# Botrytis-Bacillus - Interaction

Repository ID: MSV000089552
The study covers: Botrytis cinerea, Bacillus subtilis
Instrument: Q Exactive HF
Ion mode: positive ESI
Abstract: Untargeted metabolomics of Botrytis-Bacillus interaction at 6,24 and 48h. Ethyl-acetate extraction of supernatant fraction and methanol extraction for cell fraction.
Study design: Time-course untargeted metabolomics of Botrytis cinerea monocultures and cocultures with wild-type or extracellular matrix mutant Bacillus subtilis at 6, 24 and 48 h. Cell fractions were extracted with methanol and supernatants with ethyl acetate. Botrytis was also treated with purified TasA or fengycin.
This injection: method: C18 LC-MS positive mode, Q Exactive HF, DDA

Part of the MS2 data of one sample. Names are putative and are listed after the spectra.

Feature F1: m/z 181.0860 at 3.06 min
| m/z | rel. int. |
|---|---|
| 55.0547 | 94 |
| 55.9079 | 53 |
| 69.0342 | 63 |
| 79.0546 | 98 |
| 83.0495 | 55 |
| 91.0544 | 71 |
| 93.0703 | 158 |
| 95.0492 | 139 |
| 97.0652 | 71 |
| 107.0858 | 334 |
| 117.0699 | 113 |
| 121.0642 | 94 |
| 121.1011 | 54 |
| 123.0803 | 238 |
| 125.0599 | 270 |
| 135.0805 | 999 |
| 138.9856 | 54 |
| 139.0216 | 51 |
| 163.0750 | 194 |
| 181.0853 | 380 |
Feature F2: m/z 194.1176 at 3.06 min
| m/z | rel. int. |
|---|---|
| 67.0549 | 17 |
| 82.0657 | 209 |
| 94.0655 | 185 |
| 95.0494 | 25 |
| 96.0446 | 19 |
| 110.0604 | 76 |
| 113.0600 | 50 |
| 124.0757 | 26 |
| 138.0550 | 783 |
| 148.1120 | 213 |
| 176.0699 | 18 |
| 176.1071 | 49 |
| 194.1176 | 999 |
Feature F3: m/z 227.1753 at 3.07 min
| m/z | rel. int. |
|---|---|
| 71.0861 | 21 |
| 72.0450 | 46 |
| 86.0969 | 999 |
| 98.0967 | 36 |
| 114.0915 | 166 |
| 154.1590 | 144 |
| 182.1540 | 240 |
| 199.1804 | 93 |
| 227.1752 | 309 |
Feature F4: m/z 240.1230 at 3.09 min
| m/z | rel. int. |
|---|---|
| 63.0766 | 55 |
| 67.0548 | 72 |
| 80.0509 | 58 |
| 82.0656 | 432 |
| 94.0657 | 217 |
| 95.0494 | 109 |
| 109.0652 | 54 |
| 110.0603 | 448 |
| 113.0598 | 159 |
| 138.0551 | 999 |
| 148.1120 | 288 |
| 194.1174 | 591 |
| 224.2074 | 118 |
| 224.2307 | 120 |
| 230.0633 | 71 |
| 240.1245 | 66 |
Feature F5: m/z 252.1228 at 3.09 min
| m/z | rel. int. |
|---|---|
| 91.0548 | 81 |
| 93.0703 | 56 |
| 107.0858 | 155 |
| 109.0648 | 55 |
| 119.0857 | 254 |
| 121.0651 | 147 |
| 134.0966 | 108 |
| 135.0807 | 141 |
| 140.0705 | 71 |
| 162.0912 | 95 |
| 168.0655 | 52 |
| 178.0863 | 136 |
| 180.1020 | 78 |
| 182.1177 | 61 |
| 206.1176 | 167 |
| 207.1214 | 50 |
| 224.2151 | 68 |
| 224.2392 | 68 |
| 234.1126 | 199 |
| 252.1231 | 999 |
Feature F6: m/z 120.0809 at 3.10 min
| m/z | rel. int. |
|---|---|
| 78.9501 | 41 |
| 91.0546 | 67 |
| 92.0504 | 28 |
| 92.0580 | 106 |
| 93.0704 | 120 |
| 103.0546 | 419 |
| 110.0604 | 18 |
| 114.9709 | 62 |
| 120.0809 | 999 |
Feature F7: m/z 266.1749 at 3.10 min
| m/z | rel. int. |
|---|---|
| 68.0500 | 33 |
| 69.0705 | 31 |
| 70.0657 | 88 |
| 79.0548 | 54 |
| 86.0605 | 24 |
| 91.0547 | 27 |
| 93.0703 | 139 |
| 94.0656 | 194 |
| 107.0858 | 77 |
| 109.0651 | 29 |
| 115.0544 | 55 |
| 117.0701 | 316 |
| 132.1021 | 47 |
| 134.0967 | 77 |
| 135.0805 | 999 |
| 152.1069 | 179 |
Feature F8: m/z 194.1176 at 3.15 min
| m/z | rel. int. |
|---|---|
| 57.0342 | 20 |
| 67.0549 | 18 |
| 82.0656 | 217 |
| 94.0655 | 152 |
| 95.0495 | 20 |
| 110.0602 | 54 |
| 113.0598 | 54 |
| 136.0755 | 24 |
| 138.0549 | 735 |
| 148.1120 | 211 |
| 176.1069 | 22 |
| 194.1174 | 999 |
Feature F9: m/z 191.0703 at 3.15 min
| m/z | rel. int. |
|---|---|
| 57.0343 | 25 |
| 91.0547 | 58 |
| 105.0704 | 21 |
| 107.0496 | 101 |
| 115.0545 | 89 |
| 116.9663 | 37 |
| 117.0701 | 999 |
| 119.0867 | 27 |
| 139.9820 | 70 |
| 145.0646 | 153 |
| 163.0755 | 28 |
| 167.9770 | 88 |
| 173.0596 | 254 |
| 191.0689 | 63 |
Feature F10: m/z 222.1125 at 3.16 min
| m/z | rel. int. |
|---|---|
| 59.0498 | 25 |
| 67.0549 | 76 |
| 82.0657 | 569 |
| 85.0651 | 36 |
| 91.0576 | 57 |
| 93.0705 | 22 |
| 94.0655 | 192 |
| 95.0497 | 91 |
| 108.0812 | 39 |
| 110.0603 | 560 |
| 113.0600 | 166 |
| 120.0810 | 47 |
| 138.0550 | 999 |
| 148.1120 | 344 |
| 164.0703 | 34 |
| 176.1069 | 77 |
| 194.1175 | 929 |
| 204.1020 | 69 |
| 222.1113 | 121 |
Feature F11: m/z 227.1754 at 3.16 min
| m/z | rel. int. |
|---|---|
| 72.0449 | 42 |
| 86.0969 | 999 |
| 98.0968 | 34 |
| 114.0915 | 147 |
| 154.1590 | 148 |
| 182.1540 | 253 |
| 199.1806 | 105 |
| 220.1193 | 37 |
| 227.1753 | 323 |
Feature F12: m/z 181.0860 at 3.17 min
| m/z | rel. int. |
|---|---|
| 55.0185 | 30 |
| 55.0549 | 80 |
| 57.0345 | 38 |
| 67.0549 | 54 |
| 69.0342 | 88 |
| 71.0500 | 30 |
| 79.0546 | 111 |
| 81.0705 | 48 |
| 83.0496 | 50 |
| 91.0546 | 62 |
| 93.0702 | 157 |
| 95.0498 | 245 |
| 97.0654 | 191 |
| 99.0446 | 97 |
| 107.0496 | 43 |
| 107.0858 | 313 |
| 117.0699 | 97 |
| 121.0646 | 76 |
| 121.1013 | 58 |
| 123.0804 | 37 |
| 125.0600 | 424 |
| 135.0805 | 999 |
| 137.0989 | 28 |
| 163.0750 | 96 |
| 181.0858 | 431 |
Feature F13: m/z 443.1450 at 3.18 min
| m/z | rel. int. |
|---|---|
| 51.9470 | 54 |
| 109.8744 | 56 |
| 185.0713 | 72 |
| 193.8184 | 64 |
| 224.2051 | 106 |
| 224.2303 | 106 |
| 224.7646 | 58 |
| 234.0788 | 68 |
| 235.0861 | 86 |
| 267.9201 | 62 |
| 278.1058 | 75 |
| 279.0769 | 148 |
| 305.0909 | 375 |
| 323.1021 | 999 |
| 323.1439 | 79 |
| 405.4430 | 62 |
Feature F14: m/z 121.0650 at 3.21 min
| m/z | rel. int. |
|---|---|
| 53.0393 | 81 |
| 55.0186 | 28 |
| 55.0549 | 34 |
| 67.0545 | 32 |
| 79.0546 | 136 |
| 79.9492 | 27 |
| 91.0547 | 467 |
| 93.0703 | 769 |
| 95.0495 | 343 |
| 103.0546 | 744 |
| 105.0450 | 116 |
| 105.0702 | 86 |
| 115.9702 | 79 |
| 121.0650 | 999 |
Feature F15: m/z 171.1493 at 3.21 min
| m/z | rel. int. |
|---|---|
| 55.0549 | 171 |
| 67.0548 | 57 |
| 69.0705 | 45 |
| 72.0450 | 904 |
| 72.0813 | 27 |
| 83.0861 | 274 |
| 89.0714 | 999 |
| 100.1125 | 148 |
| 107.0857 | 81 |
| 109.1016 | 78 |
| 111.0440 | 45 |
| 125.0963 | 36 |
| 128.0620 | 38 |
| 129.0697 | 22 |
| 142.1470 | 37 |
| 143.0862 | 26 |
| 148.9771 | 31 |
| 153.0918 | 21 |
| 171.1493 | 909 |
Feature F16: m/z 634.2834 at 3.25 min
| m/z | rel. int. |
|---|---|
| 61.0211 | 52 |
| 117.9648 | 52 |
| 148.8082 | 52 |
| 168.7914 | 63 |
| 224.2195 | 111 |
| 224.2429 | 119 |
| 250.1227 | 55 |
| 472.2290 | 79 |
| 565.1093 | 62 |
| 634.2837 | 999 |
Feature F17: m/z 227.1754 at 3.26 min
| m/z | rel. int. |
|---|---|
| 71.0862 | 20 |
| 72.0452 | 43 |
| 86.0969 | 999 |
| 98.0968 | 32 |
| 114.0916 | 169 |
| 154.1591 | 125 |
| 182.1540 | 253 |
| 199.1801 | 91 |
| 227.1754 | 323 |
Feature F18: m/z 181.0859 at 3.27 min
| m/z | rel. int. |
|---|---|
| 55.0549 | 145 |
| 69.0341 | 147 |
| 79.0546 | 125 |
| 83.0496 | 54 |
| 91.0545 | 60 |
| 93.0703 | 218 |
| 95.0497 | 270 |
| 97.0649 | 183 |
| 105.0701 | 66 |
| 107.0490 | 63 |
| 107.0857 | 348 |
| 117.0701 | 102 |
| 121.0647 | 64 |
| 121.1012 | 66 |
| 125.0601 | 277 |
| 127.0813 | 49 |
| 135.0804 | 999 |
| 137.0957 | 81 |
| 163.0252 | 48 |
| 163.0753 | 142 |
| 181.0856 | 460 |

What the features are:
F1 (181.0860): The ion is C10H13O3+. Estimated probability 1.00.
Fragment ions: m/z 181.0853 precursor; m/z 163.0750 C10H11O2+ (loss of H2O); m/z 135.0805 C9H11O+ (loss of CH2O2); m/z 125.0599 C7H9O2+ (loss of C3H4O); m/z 123.0803 C8H11O+ (loss of C2H2O2); m/z 121.0642 C8H9O+ (loss of C2H4O2); m/z 117.0699 C9H9+ (loss of CH2O2 + H2O); m/z 107.0858 C8H11+ (loss of C2H2O3); m/z 97.0652 C6H9O+ (loss of C4H4O2); m/z 95.0492 C6H7O+ (loss of C4H6O2); m/z 93.0703 C7H9+ (loss of C3H4O3); m/z 91.0544 C7H7+ (loss of C3H6O3); m/z 83.0495 C5H7O+ (loss of C5H6O2); m/z 79.0546 C6H7+; m/z 69.0342 C4H5O+; m/z 55.0547 C4H7+
F2 (194.1176): The ion is C11H16NO2+. Possibly formed in the source. Estimated probability 1.00.
Fragment ions: m/z 194.1176 precursor; m/z 176.1071 C11H14NO+ (loss of H2O); m/z 148.1120 C10H14N+ (loss of CH2O2); m/z 138.0550 C7H8NO2+ (loss of C4H8); m/z 113.0600 C6H9O2+ (loss of C5H7N); m/z 110.0604 C6H8NO+ (loss of C5H8O); m/z 94.0655 C6H8N+; m/z 82.0657 C5H8N+
F3 (227.1753): The ion is C12H23N2O2+. Class: Carboxylic acids and derivatives.
Fragment ions: m/z 227.1752 precursor; m/z 199.1804 C11H23N2O+ (loss of CO); m/z 182.1540 C11H20NO+ (loss of CH3NO); m/z 154.1590 C10H20N+ (loss of C2H3NO2); m/z 114.0915 C6H12NO+; m/z 86.0969 C5H12N+; m/z 72.0450 C3H6NO+
F4 (240.1230): Ion C12H18NO4+, likely [M+H]+ of C12H17NO4; structure open. Estimated probability 0.95.
Fragment ions: m/z 240.1245 precursor; m/z 194.1174 C11H16NO2+ (loss of CH2O2); m/z 148.1120 C10H14N+ (loss of C2H4O4); m/z 138.0551 C7H8NO2+; m/z 113.0598 C6H9O2+; m/z 110.0603 C6H8NO+; m/z 109.0652 C7H9O+; m/z 95.0494 C6H7O+; m/z 94.0657 C6H8N+; m/z 82.0656 C5H8N+; m/z 67.0548 C5H7+
F5 (252.1228): The ion is C13H18NO4+. Estimated probability 1.00.
Fragment ions: m/z 252.1231 precursor; m/z 234.1126 C13H16NO3+ (loss of H2O); m/z 206.1176 C12H16NO2+ (loss of CH2O2); m/z 182.1177 C10H16NO2+ (loss of C3H2O2); m/z 180.1020 C10H14NO2+ (loss of C3H4O2); m/z 178.0863 C10H12NO2+ (loss of C3H6O2); m/z 168.0655 C8H10NO3+ (loss of C5H8O); m/z 162.0912 C10H12NO+ (loss of C3H6O3); m/z 140.0705 C7H10NO2+; m/z 135.0807 C9H11O+; m/z 134.0966 C9H12N+; m/z 121.0651 C8H9O+; m/z 119.0857 C9H11+; m/z 109.0648 C7H9O+; m/z 107.0858 C8H11+; m/z 93.0703 C7H9+; m/z 91.0548 C7H7+
F6 (120.0809): The ion is C8H10N+. Estimated probability 1.00.
Fragment ions: m/z 120.0809 precursor; m/z 103.0546 C8H7+ (loss of NH3); m/z 93.0704 C7H9+ (loss of HCN); m/z 92.0504 C6H6N+ (loss of C2H4); m/z 91.0546 C7H7+ (loss of CH3N)
F7 (266.1749): The ion is C15H24NO3+. Estimated probability 1.00.
Fragment ions: m/z 152.1069 C9H14NO+; m/z 135.0805 C9H11O+; m/z 134.0967 C9H12N+; m/z 132.1021 C6H14NO2+; m/z 117.0701 C9H9+; m/z 115.0544 C9H7+; m/z 107.0858 C8H11+; m/z 94.0656 C6H8N+; m/z 93.0703 C7H9+; m/z 79.0548 C6H7+; m/z 70.0657 C4H8N+
F8 (194.1176): The ion is C11H16NO2+. Estimated probability 1.00.
Fragment ions: m/z 194.1174 precursor; m/z 148.1120 C10H14N+ (loss of CH2O2); m/z 138.0549 C7H8NO2+ (loss of C4H8); m/z 113.0598 C6H9O2+ (loss of C5H7N); m/z 110.0602 C6H8NO+ (loss of C5H8O); m/z 94.0655 C6H8N+; m/z 82.0656 C5H8N+
F9 (191.0703): The ion is C11H11O3+. Estimated probability 1.00.
Fragment ions: m/z 191.0689 precursor; m/z 173.0596 C11H9O2+ (loss of H2O); m/z 145.0646 C10H9O+ (loss of CH2O2); m/z 117.0701 C9H9+ (loss of C2H2O3); m/z 115.0545 C9H7+ (loss of C2H4O3); m/z 107.0496 C7H7O+ (loss of C4H4O2); m/z 91.0547 C7H7+
F10 (222.1125): The ion is C12H16NO3+.
Fragment ions: m/z 222.1113 precursor; m/z 204.1020 C12H14NO2+ (loss of H2O); m/z 194.1175 C11H16NO2+ (loss of CO); m/z 176.1069 C11H14NO+ (loss of CH2O2); m/z 148.1120 C10H14N+ (loss of C2H2O3); m/z 138.0550 C7H8NO2+ (loss of C5H8O); m/z 120.0810 C8H10N+; m/z 113.0600 C6H9O2+; m/z 110.0603 C6H8NO+; m/z 95.0497 C6H7O+; m/z 94.0655 C6H8N+; m/z 82.0657 C5H8N+; m/z 67.0549 C5H7+
F11 (227.1754): The ion is C12H23N2O2+. Class: Carboxylic acids and derivatives.
Fragment ions: m/z 227.1753 precursor; m/z 199.1806 C11H23N2O+ (loss of CO); m/z 182.1540 C11H20NO+ (loss of CH3NO); m/z 154.1590 C10H20N+ (loss of C2H3NO2); m/z 114.0915 C6H12NO+; m/z 86.0969 C5H12N+; m/z 72.0449 C3H6NO+
F12 (181.0860): The ion is C10H13O3+.
Fragment ions: m/z 181.0858 precursor; m/z 163.0750 C10H11O2+ (loss of H2O); m/z 135.0805 C9H11O+ (loss of CH2O2); m/z 125.0600 C7H9O2+ (loss of C3H4O); m/z 121.0646 C8H9O+ (loss of C2H4O2); m/z 117.0699 C9H9+ (loss of CH2O2 + H2O); m/z 107.0858 C8H11+ (loss of C2H2O3); m/z 107.0496 C7H7O+ (loss of C3H6O2); m/z 99.0446 C5H7O2+ (loss of C5H6O); m/z 97.0654 C6H9O+ (loss of C4H4O2); m/z 95.0498 C6H7O+ (loss of C4H6O2); m/z 93.0702 C7H9+ (loss of C3H4O3); m/z 91.0546 C7H7+ (loss of C3H6O3); m/z 83.0496 C5H7O+ (loss of C5H6O2); m/z 81.0705 C6H9+; m/z 79.0546 C6H7+; m/z 69.0342 C4H5O+; m/z 67.0549 C5H7+; m/z 55.0549 C4H7+
F13 (443.1450): No confident match or formula.
F14 (121.0650): The ion is C8H9O+. Estimated probability 1.00.
Fragment ions: m/z 121.0650 precursor; m/z 103.0546 C8H7+ (loss of H2O); m/z 95.0495 C6H7O+ (loss of C2H2); m/z 93.0703 C7H9+ (loss of CO); m/z 91.0547 C7H7+ (loss of CH2O); m/z 79.0546 C6H7+ (loss of C2H2O); m/z 67.0545 C5H7+ (loss of C3H2O); m/z 55.0549 C4H7+ (loss of C4H2O); m/z 53.0393 C4H5+ (loss of C4H4O)
F15 (171.1493): Ion C9H19N2O+, likely [M+H]+ of C9H18N2O; structure open.
Structure candidates for C9H18N2O [M+H]+, most likely first: 3-Cyclohexyl-1,1-dimethylurea, CN(C)C(=O)NC1CCCCC1, p=0.49; none of these, p=0.51
Fragment ions: m/z 171.1493 precursor; m/z 109.1016 C8H13+ (loss of CH6N2O); m/z 107.0857 C8H11+ (loss of CH8N2O); m/z 100.1125 C6H14N+ (loss of C3H5NO); m/z 89.0714 C3H9N2O+ (loss of C6H10); m/z 83.0861 C6H11+ (loss of C3H8N2O); m/z 72.0450 C3H6NO+ (loss of C6H13N); m/z 69.0705 C5H9+; m/z 67.0548 C5H7+; m/z 55.0549 C4H7+
F16 (634.2834): Not annotated.
F17 (227.1754): The ion is C12H23N2O2+. Estimated probability 1.00.
Fragment ions: m/z 227.1754 precursor; m/z 199.1801 C11H23N2O+ (loss of CO); m/z 182.1540 C11H20NO+ (loss of CH3NO); m/z 154.1591 C10H20N+ (loss of C2H3NO2); m/z 114.0916 C6H12NO+; m/z 86.0969 C5H12N+; m/z 72.0452 C3H6NO+
F18 (181.0859): The ion is C10H13O3+.
Fragment ions: m/z 181.0856 precursor; m/z 163.0753 C10H11O2+ (loss of H2O); m/z 137.0957 C9H13O+ (loss of CO2); m/z 135.0804 C9H11O+ (loss of CH2O2); m/z 125.0601 C7H9O2+ (loss of C3H4O); m/z 121.0647 C8H9O+ (loss of C2H4O2); m/z 117.0701 C9H9+ (loss of CH2O2 + H2O); m/z 107.0857 C8H11+ (loss of C2H2O3); m/z 107.0490 C7H7O+ (loss of C3H6O2); m/z 105.0701 C8H9+ (loss of C2H4O3); m/z 97.0649 C6H9O+ (loss of C4H4O2); m/z 95.0497 C6H7O+ (loss of C4H6O2); m/z 93.0703 C7H9+ (loss of C3H4O3); m/z 91.0545 C7H7+ (loss of C3H6O3); m/z 83.0496 C5H7O+ (loss of C5H6O2); m/z 79.0546 C6H7+; m/z 69.0341 C4H5O+; m/z 55.0549 C4H7+
